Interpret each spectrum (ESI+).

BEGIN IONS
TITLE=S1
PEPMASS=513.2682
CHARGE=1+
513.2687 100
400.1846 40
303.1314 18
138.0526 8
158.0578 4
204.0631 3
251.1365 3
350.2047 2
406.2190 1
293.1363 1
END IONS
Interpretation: C25H38N4NaO6+; most likely C25H38N4O6 as [M+Na]+. No structure assigned. RT 2.4 min.
Candidates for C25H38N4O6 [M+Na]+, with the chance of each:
- tyrosyl-l-valyl-l-prolyl-l-leucine, CC(C)CC(NC(=O)C1CCCN1C(=O)C(NC(=O)C(N)Cc1ccc(O)cc1)C(C)C)C(=O)O (20%)
- CCC(C)C(NC(=O)C1CCCN1C(=O)C(NC(=O)C(N)Cc1ccc(O)cc1)C(C)C)C(=O)O (in silico) (3%)
- something else (77%)
Peak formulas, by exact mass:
- 513.2687 precursor
- 400.1846 C19H27N3NaO5+ (loss of C6H11NO)
- 350.2047 C16H29N3NaO4+ (loss of C9H9NO2)
- 251.1365 C11H20N2NaO3+
- 204.0631 C9H11NNaO3+
- 158.0578 C8H9NNaO+
- 138.0526 C5H9NNaO2+

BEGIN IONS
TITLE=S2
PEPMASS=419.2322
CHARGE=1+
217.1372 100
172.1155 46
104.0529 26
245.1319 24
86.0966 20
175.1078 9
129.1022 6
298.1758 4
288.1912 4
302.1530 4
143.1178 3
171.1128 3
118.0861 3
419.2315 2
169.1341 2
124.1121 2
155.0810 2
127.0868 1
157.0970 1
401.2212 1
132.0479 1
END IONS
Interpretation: C18H35N4O5S+; most likely C18H34N4O5S as [M+H]+. No structure assigned. Class: Polypeptides. RT 2.3 min.
Candidates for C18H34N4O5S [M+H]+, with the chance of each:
- CSCCC(N)C(=O)NC(CC(C)C)C(=O)NCC(=O)NC(C(=O)O)C(C)C (in silico) (7%)
- CCC(C)C(NC(=O)C(N)CCSC)C(=O)NCC(=O)NC(C(=O)O)C(C)C (in silico) (5%)
- something else (88%)
Peak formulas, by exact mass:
- 419.2315 precursor
- 302.1530 C13H24N3O3S+ (loss of C5H11NO2)
- 298.1758 C14H24N3O4+ (loss of C4H11NOS)
- 288.1912 C13H26N3O4+ (loss of C5H9NOS)
- 245.1319 C11H21N2O2S+ (loss of C7H14N2O3)
- 217.1372 C10H21N2OS+
- 175.1078 C7H15N2O3+
- 172.1155 C9H18NS+
- 129.1022 C6H13N2O+
- 104.0529 C4H10NS+
- 86.0966 C5H12N+

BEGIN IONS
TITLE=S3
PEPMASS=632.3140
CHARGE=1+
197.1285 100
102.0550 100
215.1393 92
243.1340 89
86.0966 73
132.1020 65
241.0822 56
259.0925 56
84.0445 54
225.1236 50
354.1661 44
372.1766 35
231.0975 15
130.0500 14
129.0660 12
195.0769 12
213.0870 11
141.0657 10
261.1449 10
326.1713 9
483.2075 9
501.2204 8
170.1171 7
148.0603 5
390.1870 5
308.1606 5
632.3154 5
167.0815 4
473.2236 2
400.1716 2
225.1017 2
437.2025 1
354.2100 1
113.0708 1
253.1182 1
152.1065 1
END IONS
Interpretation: C27H46N5O12+; most likely C27H45N5O12 as [M+H]+. No structure assigned. Class: Carboxylic acids and derivatives. RT 2.3 min.
Peak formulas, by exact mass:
- 632.3154 precursor
- 501.2204 C21H33N4O10+ (loss of C6H13NO2)
- 483.2075 C21H31N4O9+ (loss of C6H15NO3)
- 390.1870 C16H28N3O8+
- 372.1766 C16H26N3O7+
- 354.1661 C16H24N3O6+
- 326.1713 C15H24N3O5+
- 308.1606 C15H22N3O4+
- 261.1449 C11H21N2O5+
- 259.0925 C10H15N2O6+
- 243.1340 C11H19N2O4+
- 241.0822 C10H13N2O5+
- 231.0975 C9H15N2O5+
- 225.1236 C11H17N2O3+
- 215.1393 C10H19N2O3+
- 213.0870 C9H13N2O4+
- 197.1285 C10H17N2O2+
- 195.0769 C9H11N2O3+
- 170.1171 C9H16NO2+
- 148.0603 C5H10NO4+
- 141.0657 C6H9N2O2+
- 132.1020 C6H14NO2+
- 130.0500 C5H8NO3+
- 129.0660 C5H9N2O2+
- 102.0550 C4H8NO2+
- 86.0966 C5H12N+
- 84.0445 C4H6NO+

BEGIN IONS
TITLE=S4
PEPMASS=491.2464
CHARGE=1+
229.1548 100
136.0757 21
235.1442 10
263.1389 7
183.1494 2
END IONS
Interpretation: Not annotated. RT 2.4 min.

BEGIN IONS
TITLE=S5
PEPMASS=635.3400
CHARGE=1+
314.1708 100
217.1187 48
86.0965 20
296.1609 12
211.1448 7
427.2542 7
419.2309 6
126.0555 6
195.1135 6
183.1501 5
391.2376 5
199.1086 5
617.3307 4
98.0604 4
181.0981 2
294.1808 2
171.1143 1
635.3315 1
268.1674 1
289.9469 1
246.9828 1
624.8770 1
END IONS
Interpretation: C30H47N6O9+; most likely C30H46N6O9 as [M+H]+. No structure assigned. Class: Polypeptides. RT 2.2 min.
Candidates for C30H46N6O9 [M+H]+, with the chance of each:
- CC(C)CC(NC(=O)C1CCCN1C(=O)C1CCC(=O)N1)C(=O)N1CCCC1C(=O)N1CCCC1C(=O)NC(C(=O)O)C(C)O (in silico) (13%)
- CCC(C)C(NC(=O)C1CCCN1C(=O)C1CCC(=O)N1)C(=O)N1CCCC1C(=O)N1CCCC1C(=O)NC(C(=O)O)C(C)O (in silico) (3%)
- something else (84%)
Peak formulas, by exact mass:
- 617.3307 C30H45N6O8+ (loss of H2O)
- 427.2542 C20H35N4O6+
- 391.2376 C25H31N2O2+
- 314.1708 C14H24N3O5+
- 296.1609 C14H22N3O4+
- 217.1187 C9H17N2O4+
- 211.1448 C11H19N2O2+
- 199.1086 C9H15N2O3+
- 195.1135 C10H15N2O2+
- 183.1501 C10H19N2O+
- 126.0555 C6H8NO2+
- 86.0965 C5H12N+

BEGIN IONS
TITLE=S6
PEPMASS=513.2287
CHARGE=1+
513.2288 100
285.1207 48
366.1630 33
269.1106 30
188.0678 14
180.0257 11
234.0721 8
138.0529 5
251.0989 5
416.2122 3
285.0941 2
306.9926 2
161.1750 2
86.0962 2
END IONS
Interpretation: Not annotated. RT 2.3 min.

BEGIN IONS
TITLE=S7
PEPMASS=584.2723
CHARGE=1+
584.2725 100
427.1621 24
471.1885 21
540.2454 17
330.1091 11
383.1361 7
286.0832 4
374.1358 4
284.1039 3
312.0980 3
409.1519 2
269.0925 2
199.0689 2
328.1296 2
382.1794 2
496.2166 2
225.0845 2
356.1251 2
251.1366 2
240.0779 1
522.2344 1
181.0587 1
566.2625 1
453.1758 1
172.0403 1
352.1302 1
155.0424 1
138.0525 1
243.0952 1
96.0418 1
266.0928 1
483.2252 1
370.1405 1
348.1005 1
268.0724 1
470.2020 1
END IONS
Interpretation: C24H43N5NaO8S+; most likely C24H43N5O8S as [M+Na]+. No structure assigned. RT 2.3 min.
Peak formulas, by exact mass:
- 584.2725 precursor
- 566.2625 C24H41N5NaO7S+ (loss of H2O)
- 540.2454 C22H39N5NaO7S+ (loss of C2H4O)
- 522.2344 C22H37N5NaO6S+ (loss of C2H6O2)
- 471.1885 C18H32N4NaO7S+ (loss of C6H11NO)
- 427.1621 C16H28N4NaO6S+ (loss of C8H15NO2)
- 409.1519 C16H26N4NaO5S+ (loss of C8H17NO3)
- 383.1361 C14H24N4NaO5S+
- 382.1794 C18H28N3O4S+
- 251.1366 C11H20N2NaO3+
- 225.0845 C8H14N2NaO4+
- 199.0689 C6H12N2NaO4+
- 181.0587 C6H10N2NaO3+

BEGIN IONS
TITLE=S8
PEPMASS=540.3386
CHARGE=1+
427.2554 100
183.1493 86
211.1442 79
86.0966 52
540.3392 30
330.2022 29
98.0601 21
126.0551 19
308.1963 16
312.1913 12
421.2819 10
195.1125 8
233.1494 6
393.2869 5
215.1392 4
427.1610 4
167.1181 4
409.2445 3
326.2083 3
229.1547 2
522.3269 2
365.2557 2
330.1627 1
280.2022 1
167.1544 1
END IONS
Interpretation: C26H46N5O7+; most likely C26H45N5O7 as [M+H]+. No structure assigned. RT 2.3 min.
Candidates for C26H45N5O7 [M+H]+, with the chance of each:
- CCC(C)C(N)C(=O)N1CCCC1C(=O)N1CCCC1C(=O)NC(CC(C)C)C(=O)NC(C(=O)O)C(C)O (46%)
- CCC(C)C(N)C(=O)N1CCCC1C(=O)N1CCCC1C(=O)NC(C(=O)NC(C(=O)O)C(C)O)C(C)CC (in silico) (4%)
- CC(C)CC(N)C(=O)N1CCCC1C(=O)N1CCCC1C(=O)NC(CC(C)C)C(=O)NC(C(=O)O)C(C)O (in silico) (3%)
- something else (47%)
Peak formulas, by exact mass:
- 540.3392 precursor
- 427.2554 C20H35N4O6+ (loss of C6H11NO)
- 421.2819 C22H37N4O4+ (loss of C4H9NO3)
- 393.2869 C21H37N4O3+ (loss of C5H9NO4)
- 330.2022 C15H28N3O5+
- 312.1913 C15H26N3O4+
- 308.1963 C16H26N3O3+
- 233.1494 C10H21N2O4+
- 211.1442 C11H19N2O2+
- 195.1125 C10H15N2O2+
- 183.1493 C10H19N2O+
- 126.0551 C6H8NO2+
- 98.0601 C5H8NO+
- 86.0966 C5H12N+

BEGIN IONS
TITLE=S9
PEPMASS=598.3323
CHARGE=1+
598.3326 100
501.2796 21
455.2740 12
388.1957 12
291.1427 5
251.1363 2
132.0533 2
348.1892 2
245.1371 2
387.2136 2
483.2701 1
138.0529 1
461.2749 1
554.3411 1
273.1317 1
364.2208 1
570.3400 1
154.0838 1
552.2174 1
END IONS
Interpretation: C28H45N7NaO6+; most likely C28H45N7O6 as [M+Na]+. No structure assigned. RT 2.4 min.
Candidates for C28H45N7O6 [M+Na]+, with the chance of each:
- CC(C)CC(NC(=O)C1CCCN1C(=O)C(CC(C)C)NC(=O)C(N)Cc1cnc[nH]1)C(=O)N1CCCC1C(=O)O (30%)
- CCC(C)C(NC(=O)C1CCCN1C(=O)C(NC(=O)C(N)Cc1cnc[nH]1)C(C)CC)C(=O)N1CCCC1C(=O)O (in silico) (4%)
- something else (66%)
Peak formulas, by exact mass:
- 598.3326 precursor
- 554.3411 C27H45N7NaO4+ (loss of CO2)
- 501.2796 C23H38N6NaO5+ (loss of C5H7NO)
- 455.2740 C22H36N6NaO3+ (loss of C6H9NO3)
- 291.1427 C12H20N4NaO3+
- 251.1363 C11H20N2NaO3+
- 132.0533 C5H7N3Na+

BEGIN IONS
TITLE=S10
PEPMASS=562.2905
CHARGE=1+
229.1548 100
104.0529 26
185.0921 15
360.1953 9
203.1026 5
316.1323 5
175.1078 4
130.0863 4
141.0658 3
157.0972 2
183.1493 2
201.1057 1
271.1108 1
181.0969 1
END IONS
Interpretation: C24H44N5O8S+; most likely C24H43N5O8S as [M+H]+. No structure assigned. RT 2.3 min.
Peak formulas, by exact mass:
- 360.1953 C16H30N3O4S+
- 316.1323 C13H22N3O4S+
- 229.1548 C11H21N2O3+
- 203.1026 C8H15N2O4+
- 185.0921 C8H13N2O3+
- 104.0529 C4H10NS+

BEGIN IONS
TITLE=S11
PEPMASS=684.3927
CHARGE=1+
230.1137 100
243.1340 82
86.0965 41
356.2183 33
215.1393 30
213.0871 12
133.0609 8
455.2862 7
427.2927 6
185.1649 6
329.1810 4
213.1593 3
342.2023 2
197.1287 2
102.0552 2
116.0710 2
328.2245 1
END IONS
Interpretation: C31H54N7O10+; most likely C31H53N7O10 as [M+H]+. No structure assigned. Class: Carboxylic acids and derivatives. RT 2.4 min.
Peak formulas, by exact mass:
- 427.2927 C21H39N4O5+
- 243.1340 C11H19N2O4+
- 230.1137 C9H16N3O4+
- 215.1393 C10H19N2O3+
- 213.0871 C9H13N2O4+
- 185.1649 C10H21N2O+
- 133.0609 C4H9N2O3+
- 86.0965 C5H12N+

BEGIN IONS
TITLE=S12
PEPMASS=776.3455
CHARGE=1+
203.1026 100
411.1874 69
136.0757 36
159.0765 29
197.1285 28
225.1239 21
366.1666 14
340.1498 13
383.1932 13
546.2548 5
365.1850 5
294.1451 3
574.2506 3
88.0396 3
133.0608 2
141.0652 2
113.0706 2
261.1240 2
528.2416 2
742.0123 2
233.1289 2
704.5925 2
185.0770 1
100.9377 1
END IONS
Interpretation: C35H50N7O13+; most likely C35H49N7O13 as [M+H]+. No structure assigned. RT 2.3 min.
Candidates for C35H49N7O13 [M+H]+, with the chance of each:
- CC(C)CC(NC(=O)C1CCC(=O)N1)C(=O)NC(CC(=O)O)C(=O)NC(C)C(=O)NC(Cc1ccc(O)cc1)C(=O)N1CCCC1C(=O)NC(CO)C(=O)O (in silico) (10%)
- something else (90%)
Peak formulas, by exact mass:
- 383.1932 C17H27N4O6+
- 340.1498 C15H22N3O6+
- 225.1239 C11H17N2O3+
- 203.1026 C8H15N2O4+
- 197.1285 C10H17N2O2+
- 159.0765 C6H11N2O3+
- 136.0757 C8H10NO+

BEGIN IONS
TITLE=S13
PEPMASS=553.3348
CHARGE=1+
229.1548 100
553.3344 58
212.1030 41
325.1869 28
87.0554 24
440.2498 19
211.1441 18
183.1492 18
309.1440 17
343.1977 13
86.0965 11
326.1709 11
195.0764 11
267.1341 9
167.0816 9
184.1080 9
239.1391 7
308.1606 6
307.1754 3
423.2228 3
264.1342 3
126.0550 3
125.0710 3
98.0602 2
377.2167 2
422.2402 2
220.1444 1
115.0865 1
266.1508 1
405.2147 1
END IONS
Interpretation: C26H45N6O7+; most likely C26H44N6O7 as [M+H]+. No structure assigned. RT 2.3 min.
Peak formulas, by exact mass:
- 553.3344 precursor
- 440.2498 C20H34N5O6+ (loss of C6H11NO)
- 343.1977 C15H27N4O5+
- 326.1709 C15H24N3O5+
- 325.1869 C15H25N4O4+
- 309.1440 C15H21N2O5+
- 308.1606 C15H22N3O4+
- 267.1341 C13H19N2O4+
- 239.1391 C12H19N2O3+
- 229.1548 C11H21N2O3+
- 212.1030 C9H14N3O3+
- 211.1441 C11H19N2O2+
- 195.0764 C9H11N2O3+
- 184.1080 C8H14N3O2+
- 183.1492 C10H19N2O+
- 167.0816 C8H11N2O2+
- 87.0554 C3H7N2O+
- 86.0965 C5H12N+

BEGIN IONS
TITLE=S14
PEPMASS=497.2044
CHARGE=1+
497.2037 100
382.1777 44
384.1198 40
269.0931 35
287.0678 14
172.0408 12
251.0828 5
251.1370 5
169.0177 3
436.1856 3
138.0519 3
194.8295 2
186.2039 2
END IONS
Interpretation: C20H34N4NaO7S+; most likely C20H34N4O7S as [M+Na]+. No structure assigned. RT 2.3 min.
Candidates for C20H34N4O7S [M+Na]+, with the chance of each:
- CCC(C)C(NC(=O)C1CCCN1C(=O)C(CCSC)NC(=O)C(N)CC(=O)O)C(=O)O (in silico) (8%)
- CSCCC(NC(=O)C(N)CC(=O)O)C(=O)N1CCCC1C(=O)NC(CC(C)C)C(=O)O (in silico) (6%)
- something else (86%)
Peak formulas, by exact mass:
- 497.2037 precursor
- 384.1198 C14H23N3NaO6S+ (loss of C6H11NO)
- 382.1777 C16H29N3NaO4S+ (loss of C4H5NO3)
- 251.1370 C11H20N2NaO3+
- 172.0408 C5H11NNaO2S+
- 169.0177 C5H5N4OS+

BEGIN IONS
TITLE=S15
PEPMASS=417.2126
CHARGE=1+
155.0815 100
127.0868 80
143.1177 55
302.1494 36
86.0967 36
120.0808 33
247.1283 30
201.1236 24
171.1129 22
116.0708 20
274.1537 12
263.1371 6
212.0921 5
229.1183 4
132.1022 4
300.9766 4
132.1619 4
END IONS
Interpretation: C21H29N4O5+; most likely C21H28N4O5 as [M+H]+. No structure assigned. RT 2.4 min.
Candidates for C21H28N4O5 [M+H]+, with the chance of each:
- NCC(=O)N1CCCC1C(=O)NC(Cc1ccccc1)C(=O)N1CCCC1C(=O)O (in silico) (13%)
- something else (87%)
Peak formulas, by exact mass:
- 302.1494 C16H20N3O3+ (loss of C5H9NO2)
- 247.1283 C10H19N2O5+ (loss of C11H10N2)
- 229.1183 C10H17N2O4+ (loss of C11H12N2O)
- 212.0921 C10H14NO4+
- 201.1236 C9H17N2O3+
- 171.1129 C8H15N2O2+
- 155.0815 C7H11N2O2+
- 143.1177 C7H15N2O+
- 127.0868 C6H11N2O+
- 120.0808 C8H10N+
- 116.0708 C5H10NO2+
- 86.0967 C5H12N+

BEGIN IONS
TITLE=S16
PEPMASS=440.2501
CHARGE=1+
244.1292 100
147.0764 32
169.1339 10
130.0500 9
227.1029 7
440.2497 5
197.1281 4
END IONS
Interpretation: C20H34N5O6+; most likely C20H33N5O6 as [M+H]+. No structure assigned. RT 2.2 min.
Candidates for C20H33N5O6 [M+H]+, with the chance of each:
- CC(C)C(NC(=O)C1CCCN1)C(=O)N1CCCC1C(=O)NC(CCC(N)=O)C(=O)O (in silico) (24%)
- something else (76%)
Peak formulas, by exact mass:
- 440.2497 precursor
- 244.1292 C10H18N3O4+ (loss of C10H16N2O2)
- 227.1029 C10H15N2O4+
- 169.1339 C9H17N2O+
- 147.0764 C5H11N2O3+
- 130.0500 C5H8NO3+

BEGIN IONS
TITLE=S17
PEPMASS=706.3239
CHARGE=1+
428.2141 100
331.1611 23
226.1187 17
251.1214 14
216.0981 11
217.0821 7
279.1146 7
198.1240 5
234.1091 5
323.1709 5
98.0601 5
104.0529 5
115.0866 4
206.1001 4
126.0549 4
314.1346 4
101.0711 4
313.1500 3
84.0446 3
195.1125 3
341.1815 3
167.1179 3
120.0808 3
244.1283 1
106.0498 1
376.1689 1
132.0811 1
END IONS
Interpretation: C32H48N7O9S+; most likely C32H47N7O9S as [M+H]+. No structure assigned. RT 2.3 min.
Candidates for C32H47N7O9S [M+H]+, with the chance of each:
- CSCCC(N)C(=O)NC(Cc1ccccc1)C(=O)N1CCCC1C(=O)N1CCCC1C(=O)NC(CCC(N)=O)C(=O)NC(CO)C(=O)O (in silico) (19%)
- something else (81%)
Peak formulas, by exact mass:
- 428.2141 C18H30N5O7+
- 331.1611 C13H23N4O6+
- 251.1214 C13H19N2OS+
- 226.1187 C10H16N3O3+
- 217.0821 C8H13N2O5+
- 216.0981 C8H14N3O4+
- 198.1240 C9H16N3O2+
- 115.0866 C5H11N2O+
- 104.0529 C4H10NS+
- 98.0601 C5H8NO+

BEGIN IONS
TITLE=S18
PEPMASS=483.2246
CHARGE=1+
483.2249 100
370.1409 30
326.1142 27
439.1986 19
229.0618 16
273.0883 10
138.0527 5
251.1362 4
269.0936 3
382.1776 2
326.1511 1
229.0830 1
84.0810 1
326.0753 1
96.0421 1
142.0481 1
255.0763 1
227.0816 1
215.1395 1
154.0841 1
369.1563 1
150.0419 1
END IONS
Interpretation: C20H36N4NaO6S+; most likely C20H36N4O6S as [M+Na]+. No structure assigned. Class: Carboxylic acids and derivatives. RT 2.3 min.
Candidates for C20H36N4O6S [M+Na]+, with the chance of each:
- CSCCC(NC(=O)C(N)C(C)O)C(=O)N1CCCC1C(=O)NC(CC(C)C)C(=O)O (in silico) (6%)
- CCC(C)C(NC(=O)C1CCCN1C(=O)C(CCSC)NC(=O)C(N)C(C)O)C(=O)O (in silico) (5%)
- something else (89%)
Peak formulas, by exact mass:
- 483.2249 precursor
- 439.1986 C18H32N4NaO5S+ (loss of C2H4O)
- 382.1776 C16H29N3NaO4S+ (loss of C4H7NO2)
- 370.1409 C14H25N3NaO5S+ (loss of C6H11NO)
- 326.1142 C12H21N3NaO4S+ (loss of C8H15NO2)
- 269.0936 C10H18N2NaO3S+
- 138.0527 C5H9NNaO2+

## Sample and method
Instrument: Q Exactive
Medium: LB agar
Run type: medium control
Dataset: Pseud Bac timecourse 2
Repository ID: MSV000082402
